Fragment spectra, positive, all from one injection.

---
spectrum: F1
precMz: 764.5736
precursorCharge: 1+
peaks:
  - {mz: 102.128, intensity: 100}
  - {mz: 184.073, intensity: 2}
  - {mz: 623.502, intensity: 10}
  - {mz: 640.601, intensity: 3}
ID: Unassigned. Observed at 12.6 min. CE 25.

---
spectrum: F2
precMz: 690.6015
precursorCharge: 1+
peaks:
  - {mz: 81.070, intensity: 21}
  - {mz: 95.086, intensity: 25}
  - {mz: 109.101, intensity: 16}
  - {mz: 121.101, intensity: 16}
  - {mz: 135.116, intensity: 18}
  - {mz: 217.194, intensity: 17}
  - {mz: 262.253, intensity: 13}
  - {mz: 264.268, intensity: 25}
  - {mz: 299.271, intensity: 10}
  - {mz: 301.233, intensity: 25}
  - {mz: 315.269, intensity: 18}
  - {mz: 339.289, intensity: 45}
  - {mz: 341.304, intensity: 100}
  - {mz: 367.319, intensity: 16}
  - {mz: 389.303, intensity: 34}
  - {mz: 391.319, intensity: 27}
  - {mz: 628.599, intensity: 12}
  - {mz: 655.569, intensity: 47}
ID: Ion formula C43H80NO5+; adduct and structure open. Class: Glycerolipids. Observed at 12.6 min. CE 25.
Peak formulas, by exact mass: 81.070 C6H9+ | 95.086 C7H11+ | 109.101 C8H13+ | 121.101 C9H13+ | 135.116 C10H15+ | 262.253 C18H32N+ | 264.268 C18H34N+ | 315.269 C22H35O+ | 339.289 C21H39O3+ | 341.304 C21H41O3+ | 655.569 C43H75O4+

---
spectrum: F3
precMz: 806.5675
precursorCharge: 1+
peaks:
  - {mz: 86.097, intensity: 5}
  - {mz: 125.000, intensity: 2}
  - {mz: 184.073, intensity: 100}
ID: Lipid PC 38:6 (C46H80NO8P, [M+H]+); chains and positions are not fixed. Observed at 12.6 min. CE 25.
Peak formulas, by exact mass: 86.097 C5H12N+ | 184.073 C5H15NO4P+

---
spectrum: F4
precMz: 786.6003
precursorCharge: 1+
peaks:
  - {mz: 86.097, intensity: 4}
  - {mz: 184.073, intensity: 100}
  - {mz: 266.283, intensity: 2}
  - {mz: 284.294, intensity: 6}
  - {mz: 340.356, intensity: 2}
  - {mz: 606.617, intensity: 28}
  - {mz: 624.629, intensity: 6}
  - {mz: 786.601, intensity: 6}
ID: Lipid: PC 36:2 (C44H84NO8P, [M+H]+). Observed at 12.6 min. CE 25.
Peak formulas, by exact mass: 184.073 C5H15NO4P+ | 284.294 C18H38NO+ | 606.617 C40H80NO2+ | 624.629 C40H82NO3+ | 786.601 precursor

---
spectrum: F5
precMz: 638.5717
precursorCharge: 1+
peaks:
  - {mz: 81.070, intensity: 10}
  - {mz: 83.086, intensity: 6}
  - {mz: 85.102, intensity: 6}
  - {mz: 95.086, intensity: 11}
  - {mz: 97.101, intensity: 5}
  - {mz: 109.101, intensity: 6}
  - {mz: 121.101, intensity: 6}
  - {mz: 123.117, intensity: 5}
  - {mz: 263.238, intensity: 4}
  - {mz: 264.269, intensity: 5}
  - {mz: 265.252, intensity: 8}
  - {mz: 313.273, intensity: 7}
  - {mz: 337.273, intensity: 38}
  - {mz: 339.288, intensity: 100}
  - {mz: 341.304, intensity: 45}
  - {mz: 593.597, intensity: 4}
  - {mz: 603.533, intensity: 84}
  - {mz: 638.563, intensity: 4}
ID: diacylglycerol; DG 36:2; C39H72O5; [M+NH4]+. Observed at 12.6 min. CE 25.
Peak formulas, by exact mass: 81.070 C6H9+ | 83.086 C6H11+ | 85.102 C6H13+ | 95.086 C7H11+ | 97.101 C7H13+ | 109.101 C8H13+ | 121.101 C9H13+ | 123.117 C9H15+ | 263.238 C18H31O+ | 264.269 C18H34N+ | 313.273 C19H37O3+ | 337.273 C21H37O3+ | 339.288 C21H39O3+ | 341.304 C21H41O3+ | 603.533 C39H71O4+

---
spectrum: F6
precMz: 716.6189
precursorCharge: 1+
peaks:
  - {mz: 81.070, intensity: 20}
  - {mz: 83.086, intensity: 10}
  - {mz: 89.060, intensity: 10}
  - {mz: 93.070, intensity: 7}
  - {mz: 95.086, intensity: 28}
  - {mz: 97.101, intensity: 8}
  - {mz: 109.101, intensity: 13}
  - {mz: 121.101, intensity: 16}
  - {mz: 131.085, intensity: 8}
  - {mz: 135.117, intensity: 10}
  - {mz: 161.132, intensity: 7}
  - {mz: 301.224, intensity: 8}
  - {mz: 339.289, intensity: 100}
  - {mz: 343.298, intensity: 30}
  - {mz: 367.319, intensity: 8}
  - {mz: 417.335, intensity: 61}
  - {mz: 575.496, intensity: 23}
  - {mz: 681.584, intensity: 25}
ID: Head-group and chain ions give diacylglycerol: DG 18:1_24:4, C45H78O5, [M+NH4]+. Observed at 12.6 min. CE 25.
Peak formulas, by exact mass: 81.070 C6H9+ | 83.086 C6H11+ | 93.070 C7H9+ | 95.086 C7H11+ | 97.101 C7H13+ | 109.101 C8H13+ | 121.101 C9H13+ | 131.085 C10H11+ | 135.117 C10H15+ | 161.132 C12H17+ | 339.289 C21H39O3+ | 417.335 C27H45O3+ | 681.584 C45H77O4+

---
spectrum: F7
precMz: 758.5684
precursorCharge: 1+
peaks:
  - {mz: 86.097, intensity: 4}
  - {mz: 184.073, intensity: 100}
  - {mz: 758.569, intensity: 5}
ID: Lipid PC 34:2 (C42H80NO8P, [M+H]+); chains and positions are not fixed. Observed at 12.6 min. CE 25.
Peak formulas, by exact mass: 184.073 C5H15NO4P+ | 758.569 precursor

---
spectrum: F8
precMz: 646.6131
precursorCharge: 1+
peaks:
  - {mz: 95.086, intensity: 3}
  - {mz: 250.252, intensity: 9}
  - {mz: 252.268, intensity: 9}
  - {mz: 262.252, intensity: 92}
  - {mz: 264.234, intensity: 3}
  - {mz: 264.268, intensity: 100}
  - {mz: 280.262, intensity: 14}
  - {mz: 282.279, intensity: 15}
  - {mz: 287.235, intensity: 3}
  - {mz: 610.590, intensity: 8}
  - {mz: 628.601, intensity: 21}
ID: Lipid: Cer 42:3;O2 (C42H79NO3, [M+H]+). Observed at 12.6 min. CE 25.
Peak formulas, by exact mass: 252.268 C17H34N+ | 282.279 C18H36NO+ | 628.601 C42H78NO2+

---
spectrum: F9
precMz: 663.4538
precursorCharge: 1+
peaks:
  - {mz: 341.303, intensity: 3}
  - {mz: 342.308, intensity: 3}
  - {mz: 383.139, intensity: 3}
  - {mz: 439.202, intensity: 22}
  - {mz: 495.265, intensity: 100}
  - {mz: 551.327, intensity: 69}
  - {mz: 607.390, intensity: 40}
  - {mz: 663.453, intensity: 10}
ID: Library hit: Tris(2,4-di-tert-butylphenyl)phosphate; C42H63O4P; [M+H]+; CC(C)(C)c1ccc(OP(=O)(Oc2ccc(C(C)(C)C)cc2C(C)(C)C)Oc2ccc(C(C)(C)C)cc2C(C)(C)C)c(C(C)(C)C)c1. Belongs to Organic acids and derivatives > Organic phosphoric acids and derivatives. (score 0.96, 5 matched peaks). Observed at 12.6 min. CE 25.
Peak formulas, by exact mass: 439.202 C26H32O4P+ | 495.265 C30H40O4P+ | 551.327 C34H48O4P+ | 607.390 C38H56O4P+ | 663.453 precursor

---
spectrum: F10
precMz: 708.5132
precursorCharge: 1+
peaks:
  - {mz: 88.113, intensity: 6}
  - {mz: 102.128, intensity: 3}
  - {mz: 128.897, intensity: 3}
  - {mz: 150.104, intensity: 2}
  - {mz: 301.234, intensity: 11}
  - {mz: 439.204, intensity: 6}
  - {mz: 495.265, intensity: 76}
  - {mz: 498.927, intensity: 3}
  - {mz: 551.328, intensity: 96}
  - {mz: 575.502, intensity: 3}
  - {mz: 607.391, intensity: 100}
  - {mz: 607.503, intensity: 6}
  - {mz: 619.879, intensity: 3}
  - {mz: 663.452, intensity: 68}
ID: Not annotated. Observed at 12.6 min. CE 25.

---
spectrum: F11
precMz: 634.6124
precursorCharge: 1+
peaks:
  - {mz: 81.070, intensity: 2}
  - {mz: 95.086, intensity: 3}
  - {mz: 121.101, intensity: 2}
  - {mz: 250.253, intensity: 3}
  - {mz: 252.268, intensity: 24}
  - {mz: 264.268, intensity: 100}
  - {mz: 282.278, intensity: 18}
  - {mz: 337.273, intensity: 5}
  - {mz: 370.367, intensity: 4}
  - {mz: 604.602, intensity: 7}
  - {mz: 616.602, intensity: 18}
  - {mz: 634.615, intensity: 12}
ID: Fragments are those of a ceramide. Mass fits Cer 18:1;O2/23:1, C41H79NO3, as [M+H]+. Double-bond positions are not determined. Observed at 12.6 min. CE 25.
Peak formulas, by exact mass: 252.268 C17H34N+ | 264.268 C18H34N+ | 282.278 C18H36NO+ | 337.273 C21H37O3+ | 604.602 C40H78NO2+ | 616.602 C41H78NO2+ | 634.615 precursor

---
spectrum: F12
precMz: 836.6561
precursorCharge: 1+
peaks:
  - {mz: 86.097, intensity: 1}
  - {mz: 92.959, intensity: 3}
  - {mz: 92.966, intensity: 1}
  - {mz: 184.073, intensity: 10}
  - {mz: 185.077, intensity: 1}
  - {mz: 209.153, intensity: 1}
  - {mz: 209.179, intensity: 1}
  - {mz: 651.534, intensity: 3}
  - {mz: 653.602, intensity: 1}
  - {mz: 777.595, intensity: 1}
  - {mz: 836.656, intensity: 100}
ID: No confident match or formula. Observed at 12.5 min. CE 25.

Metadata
Species: Mus musculus
Acquired on: Thermo Q Exactive Plus Orbitrap
Sample: method: positive mode, reversed phase C18; treatment: 24 h fasting then N-acetylcysteine; material: liver; genotype: wild type; time: 3 h NAC
Title: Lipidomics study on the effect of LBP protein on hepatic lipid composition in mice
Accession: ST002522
